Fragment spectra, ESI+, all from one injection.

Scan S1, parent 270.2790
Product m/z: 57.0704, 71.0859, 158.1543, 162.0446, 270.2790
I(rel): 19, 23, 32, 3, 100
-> Likely formula C17H35NO ([M+H]+, ion C17H36NO+). Estimated probability 0.97. It comes off at 647 s.
Peak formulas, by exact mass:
270.2790: precursor
158.1543: C9H20NO+
71.0859: C5H11+
57.0704: C4H9+
Ranked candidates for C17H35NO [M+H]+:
N,N-bis(2-ethylhexyl)formamide, CCCCC(CC)CN(C=O)CC(CC)CCCC: 15%
N,N-dioctylformamide, CCCCCCCCN(C=O)CCCCCCCC: 6%
N-octylnonanamide, CCCCCCCCNC(=O)CCCCCCCC: 4%
something else: 75%

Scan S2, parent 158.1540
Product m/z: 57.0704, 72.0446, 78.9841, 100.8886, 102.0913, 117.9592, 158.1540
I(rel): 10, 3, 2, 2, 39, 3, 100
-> Likely formula C9H19NO ([M+H]+, ion C9H20NO+). Estimated probability 0.96. It comes off at 648 s.
Peak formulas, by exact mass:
158.1540: precursor
102.0913: C5H12NO+ loss of C4H8
72.0446: C3H6NO+ loss of C6H14
57.0704: C4H9+

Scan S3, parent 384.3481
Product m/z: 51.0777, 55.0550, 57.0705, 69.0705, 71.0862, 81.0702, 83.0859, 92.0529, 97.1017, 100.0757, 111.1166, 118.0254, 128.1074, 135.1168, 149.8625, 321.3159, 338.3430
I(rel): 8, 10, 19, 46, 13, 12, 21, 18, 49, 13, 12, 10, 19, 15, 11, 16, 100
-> Likely formula C23H45NO3 ([M+H]+, ion C23H46NO3+). Estimated probability 0.94. It comes off at 651 s.
Peak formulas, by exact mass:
338.3430: C22H44NO+ loss of CH2O2
321.3159: C22H41O+ loss of CH5NO2
135.1168: C10H15+
128.1074: C7H14NO+
111.1166: C8H15+
100.0757: C5H10NO+
97.1017: C7H13+
83.0859: C6H11+
81.0702: C6H9+
71.0862: C5H11+
69.0705: C5H9+
57.0705: C4H9+
55.0550: C4H7+

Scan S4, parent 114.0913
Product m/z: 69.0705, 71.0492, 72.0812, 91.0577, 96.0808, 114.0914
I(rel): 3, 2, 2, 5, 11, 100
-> Likely formula C6H11NO ([M+H]+, ion C6H12NO+). Estimated probability 0.91. It comes off at 652 s.
Peak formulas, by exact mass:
114.0914: precursor
96.0808: C6H10N+ loss of H2O
72.0812: C4H10N+ loss of C2H2O
71.0492: C4H7O+ loss of C2H5N
69.0705: C5H9+ loss of CH3NO
Ranked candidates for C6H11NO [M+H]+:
Caprolactam, OC1=NCCCCC1: 34%
something else: 66%

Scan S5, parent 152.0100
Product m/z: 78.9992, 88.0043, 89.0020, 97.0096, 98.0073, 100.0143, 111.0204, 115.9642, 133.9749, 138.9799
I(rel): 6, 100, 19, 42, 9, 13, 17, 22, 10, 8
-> Not annotated. It comes off at 689 s.

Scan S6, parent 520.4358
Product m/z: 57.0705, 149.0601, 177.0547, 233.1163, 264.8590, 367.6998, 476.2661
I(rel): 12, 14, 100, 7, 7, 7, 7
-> Likely formula C32H54O4 ([M+NH4]+, ion C32H58NO4+). Estimated probability 0.98. It comes off at 697 s.
Peak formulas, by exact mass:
233.1163: C14H17O3+
177.0547: C10H9O3+
149.0601: C9H9O2+
57.0705: C4H9+

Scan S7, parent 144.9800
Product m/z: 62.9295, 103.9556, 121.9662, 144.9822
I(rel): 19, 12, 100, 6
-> Not annotated. It comes off at 727 s.

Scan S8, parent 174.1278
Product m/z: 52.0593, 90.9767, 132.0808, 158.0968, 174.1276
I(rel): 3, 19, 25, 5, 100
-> Likely formula C12H15N ([M+H]+, ion C12H16N+). Estimated probability 0.92. It comes off at 741 s.
Peak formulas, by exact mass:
174.1276: precursor
158.0968: C11H12N+ loss of CH4
132.0808: C9H10N+ loss of C3H6
Ranked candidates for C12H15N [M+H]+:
8-propan-2-yl-1,4-dihydroquinoline, CC(C)c1cccc2c1NC=CC2: 7%
2-methylidene-6-propan-2-yl-1,3-dihydroindole, C=C1Cc2ccc(C(C)C)cc2N1: 3%
something else: 90%

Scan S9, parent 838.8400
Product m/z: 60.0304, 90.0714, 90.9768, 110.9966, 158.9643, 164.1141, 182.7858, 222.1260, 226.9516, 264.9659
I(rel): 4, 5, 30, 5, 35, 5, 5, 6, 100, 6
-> No confident match or formula. It comes off at 751 s.

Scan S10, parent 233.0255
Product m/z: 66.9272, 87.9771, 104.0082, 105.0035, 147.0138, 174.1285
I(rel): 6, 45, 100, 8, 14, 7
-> Unassigned. It comes off at 755 s.

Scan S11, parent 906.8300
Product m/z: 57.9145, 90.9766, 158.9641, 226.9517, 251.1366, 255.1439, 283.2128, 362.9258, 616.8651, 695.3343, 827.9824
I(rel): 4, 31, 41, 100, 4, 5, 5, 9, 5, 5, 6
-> Not annotated. It comes off at 822 s.

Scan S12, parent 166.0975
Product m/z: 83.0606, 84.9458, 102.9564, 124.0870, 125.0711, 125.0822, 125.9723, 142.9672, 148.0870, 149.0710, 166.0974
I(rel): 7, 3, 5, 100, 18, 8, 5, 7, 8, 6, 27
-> Likely formula C8H11N3O ([M+H]+, ion C8H12N3O+). Estimated probability 0.87. It comes off at 825 s.
Peak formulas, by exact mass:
166.0974: precursor
149.0710: C8H9N2O+ loss of NH3
148.0870: C8H10N3+ loss of H2O
125.0711: C6H9N2O+ loss of C2H3N
124.0870: C6H10N3+ loss of C2H2O
83.0606: C4H7N2+ loss of C4H5NO
Ranked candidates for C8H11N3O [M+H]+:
N-(2,5-dimethylpyrimidin-4-yl)acetamide, CC(=O)Nc1nc(C)ncc1C (in silico): 9%
CC(=O)Nc1cnc(C)nc1C (in silico): 4%
CC(=O)Nc1nc(C)cnc1C (in silico): 4%
something else: 83%

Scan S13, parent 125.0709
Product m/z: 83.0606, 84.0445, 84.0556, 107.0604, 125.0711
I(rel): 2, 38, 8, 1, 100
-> Composition C6H9N2O+; not identified further. Likely class: Diazines. Estimated probability 1.00. It comes off at 826 s.
Peak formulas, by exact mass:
125.0711: precursor
84.0445: C4H6NO+ loss of C2H3N
83.0606: C4H7N2+ loss of C2H2O

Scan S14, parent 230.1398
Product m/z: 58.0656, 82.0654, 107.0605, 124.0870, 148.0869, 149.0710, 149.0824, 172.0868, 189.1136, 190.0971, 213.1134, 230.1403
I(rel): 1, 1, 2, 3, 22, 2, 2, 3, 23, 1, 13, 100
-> Composition C12H16N5+; not identified further. Likely class: Diazines. Estimated probability 1.00. It comes off at 829 s.
Peak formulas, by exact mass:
230.1403: precursor
213.1134: C12H13N4+ loss of NH3
189.1136: C10H13N4+ loss of C2H3N
172.0868: C10H10N3+ loss of C2H6N2
149.0824: C7H9N4+ loss of C5H7N
148.0869: C8H10N3+ loss of C4H6N2
124.0870: C6H10N3+
107.0605: C6H7N2+
82.0654: C5H8N+
58.0656: C3H8N+

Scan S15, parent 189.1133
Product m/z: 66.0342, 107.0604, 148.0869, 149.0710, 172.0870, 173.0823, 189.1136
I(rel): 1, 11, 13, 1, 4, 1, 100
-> Composition C10H13N4+; not identified further. Possibly formed in the source. Estimated probability 0.99. It comes off at 829 s.
Peak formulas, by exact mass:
189.1136: precursor
173.0823: C9H9N4+ loss of CH4
172.0870: C10H10N3+ loss of NH3
148.0869: C8H10N3+ loss of C2H3N
107.0604: C6H7N2+ loss of C4H6N2
66.0342: C4H4N+

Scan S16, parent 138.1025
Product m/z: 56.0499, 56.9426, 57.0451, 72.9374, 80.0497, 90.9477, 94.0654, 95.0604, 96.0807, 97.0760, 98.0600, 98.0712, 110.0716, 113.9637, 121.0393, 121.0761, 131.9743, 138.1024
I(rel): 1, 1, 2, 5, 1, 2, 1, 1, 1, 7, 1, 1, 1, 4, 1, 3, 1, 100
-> Composition C7H12N3+; not identified further. Estimated probability 1.00. It comes off at 830 s.
Peak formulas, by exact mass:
138.1024: precursor
121.0761: C7H9N2+ loss of NH3
110.0716: C5H8N3+ loss of C2H4
98.0712: C4H8N3+ loss of C3H4
97.0760: C5H9N2+ loss of C2H3N
96.0807: C6H10N+ loss of CH2N2
95.0604: C5H7N2+ loss of C2H5N
94.0654: C6H8N+ loss of CH4N2
80.0497: C5H6N+ loss of C2H6N2
57.0451: C2H5N2+ loss of C5H7N
56.0499: C3H6N+ loss of C4H6N2

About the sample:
MS platform: Q Exactive
Study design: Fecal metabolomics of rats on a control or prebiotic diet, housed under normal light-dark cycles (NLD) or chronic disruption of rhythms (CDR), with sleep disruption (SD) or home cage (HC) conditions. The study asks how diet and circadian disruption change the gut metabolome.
Run details: run type: blank
Project: ONR Primary - Rat - fecal
Tags: ONR, Stool, metabolomics, sleep, GNPS
